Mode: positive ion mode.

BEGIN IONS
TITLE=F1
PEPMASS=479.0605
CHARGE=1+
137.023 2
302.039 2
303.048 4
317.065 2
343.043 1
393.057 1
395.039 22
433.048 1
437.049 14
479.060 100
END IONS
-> No confident match or formula. Eluted at 262 s.

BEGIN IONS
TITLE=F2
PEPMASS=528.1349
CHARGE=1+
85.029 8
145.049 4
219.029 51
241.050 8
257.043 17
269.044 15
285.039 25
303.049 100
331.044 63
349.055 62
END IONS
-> Ion C22H26NO14+, likely [M+NH4]+ of C22H22O14; structure open. (p = 0.98). Eluted at 247 s.
Fragment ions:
  m/z 85.029 C4H5O2+
  m/z 145.049 C6H9O4+
  m/z 219.029 C11H7O5+
  m/z 241.050 C14H9O4+
  m/z 285.039 C15H9O6+
  m/z 303.049 C15H11O7+
  m/z 331.044 C16H11O8+
  m/z 349.055 C16H13O9+

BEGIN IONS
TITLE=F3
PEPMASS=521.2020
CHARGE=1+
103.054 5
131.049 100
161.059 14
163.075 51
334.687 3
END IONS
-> Ion formula C26H33O11+; adduct and structure open. (p = 1.00). Eluted at 231 s.
Fragment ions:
  m/z 103.054 C8H7+
  m/z 131.049 C9H7O+
  m/z 161.059 C10H9O2+
  m/z 163.075 C10H11O2+

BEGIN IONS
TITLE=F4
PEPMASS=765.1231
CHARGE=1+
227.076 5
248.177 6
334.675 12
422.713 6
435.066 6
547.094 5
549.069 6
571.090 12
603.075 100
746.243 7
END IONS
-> Unassigned. Eluted at 241 s.

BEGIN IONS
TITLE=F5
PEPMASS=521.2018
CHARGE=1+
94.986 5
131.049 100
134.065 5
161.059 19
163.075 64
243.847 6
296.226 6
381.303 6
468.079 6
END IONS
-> Ion formula C26H33O11+; adduct and structure open. (p = 1.00). Eluted at 229 s.
Fragment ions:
  m/z 131.049 C9H7O+
  m/z 161.059 C10H9O2+
  m/z 163.075 C10H11O2+

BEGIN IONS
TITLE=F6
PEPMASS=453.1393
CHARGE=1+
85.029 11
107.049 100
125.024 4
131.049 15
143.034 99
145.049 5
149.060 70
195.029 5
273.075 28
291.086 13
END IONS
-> Ion C21H25O11+, likely [M+H]+ of C21H24O11; structure open. Class: Flavonoids. (p = 1.00). Eluted at 268 s.
Fragment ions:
  m/z 85.029 C4H5O2+
  m/z 107.049 C7H7O+
  m/z 125.024 C6H5O3+
  m/z 131.049 C9H7O+
  m/z 143.034 C6H7O4+
  m/z 145.049 C6H9O4+
  m/z 149.060 C9H9O2+
  m/z 195.029 C9H7O5+
  m/z 273.075 C15H13O5+
  m/z 291.086 C15H15O6+

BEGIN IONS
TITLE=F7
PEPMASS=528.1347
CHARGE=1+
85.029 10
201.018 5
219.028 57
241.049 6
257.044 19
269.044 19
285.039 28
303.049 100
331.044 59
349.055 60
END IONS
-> Ion C22H26NO14+, likely [M+NH4]+ of C22H22O14; structure open. (p = 0.98). Eluted at 244 s.
Fragment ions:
  m/z 85.029 C4H5O2+
  m/z 219.028 C11H7O5+
  m/z 257.044 C14H9O5+
  m/z 269.044 C15H9O5+
  m/z 285.039 C15H9O6+
  m/z 303.049 C15H11O7+
  m/z 349.055 C16H13O9+

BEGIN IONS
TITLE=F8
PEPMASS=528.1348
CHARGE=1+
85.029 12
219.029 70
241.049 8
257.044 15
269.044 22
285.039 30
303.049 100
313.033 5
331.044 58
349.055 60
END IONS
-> Ion C22H26NO14+, likely [M+NH4]+ of C22H22O14; structure open. (p = 0.98). Eluted at 243 s.
Fragment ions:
  m/z 85.029 C4H5O2+
  m/z 219.029 C11H7O5+
  m/z 241.049 C14H9O4+
  m/z 257.044 C14H9O5+
  m/z 269.044 C15H9O5+
  m/z 303.049 C15H11O7+
  m/z 349.055 C16H13O9+

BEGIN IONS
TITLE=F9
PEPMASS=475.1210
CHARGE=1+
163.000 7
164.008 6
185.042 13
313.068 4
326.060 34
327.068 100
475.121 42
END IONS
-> Ion C21H24NaO11+, likely [M+Na]+ of C21H24O11; structure open. (p = 0.99). Eluted at 267 s.
Fragment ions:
  m/z 163.000 C6H4NaO4+
  m/z 185.042 C6H10NaO5+
  m/z 326.060 C12H15NaO9+•
  m/z 327.068 C12H16NaO9+
  m/z 475.121 C21H24NaO11+ precursor

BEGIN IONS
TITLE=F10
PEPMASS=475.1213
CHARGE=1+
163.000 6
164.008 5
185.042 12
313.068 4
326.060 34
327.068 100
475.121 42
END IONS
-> Ion C21H24NaO11+, likely [M+Na]+ of C21H24O11; structure open. (p = 0.99). Eluted at 268 s.
Fragment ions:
  m/z 163.000 C6H4NaO4+
  m/z 185.042 C6H10NaO5+
  m/z 326.060 C12H15NaO9+•
  m/z 327.068 C12H16NaO9+
  m/z 475.121 C21H24NaO11+ precursor

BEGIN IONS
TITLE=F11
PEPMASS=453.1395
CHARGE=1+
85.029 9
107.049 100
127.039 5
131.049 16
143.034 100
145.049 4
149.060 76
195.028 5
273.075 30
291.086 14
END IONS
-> Ion C21H25O11+, likely [M+H]+ of C21H24O11; structure open. Class: Flavonoids. (p = 1.00). Eluted at 269 s.
Fragment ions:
  m/z 85.029 C4H5O2+
  m/z 107.049 C7H7O+
  m/z 127.039 C6H7O3+
  m/z 131.049 C9H7O+
  m/z 143.034 C6H7O4+
  m/z 145.049 C6H9O4+
  m/z 149.060 C9H9O2+
  m/z 195.028 C9H7O5+
  m/z 273.075 C15H13O5+
  m/z 291.086 C15H15O6+

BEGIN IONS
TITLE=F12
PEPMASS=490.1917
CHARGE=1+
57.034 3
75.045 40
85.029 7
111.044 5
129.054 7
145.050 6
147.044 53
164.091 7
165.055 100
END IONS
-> Ion C21H32NO12+, likely [M+NH4]+ of C21H28O12; structure open. Class: Cinnamic acids and derivatives. (p = 1.00). Eluted at 232 s.
Fragment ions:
  m/z 75.045 C3H7O2+
  m/z 85.029 C4H5O2+
  m/z 111.044 C6H7O2+
  m/z 129.054 C6H9O3+
  m/z 145.050 C6H9O4+
  m/z 147.044 C9H7O2+
  m/z 164.091 C6H14NO4+
  m/z 165.055 C9H9O3+

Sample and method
Species: Cypripedium reginae
Acquired on: Orbitrap Fusion
Material: flower
Setting: botanical garden, adult live plants
Project: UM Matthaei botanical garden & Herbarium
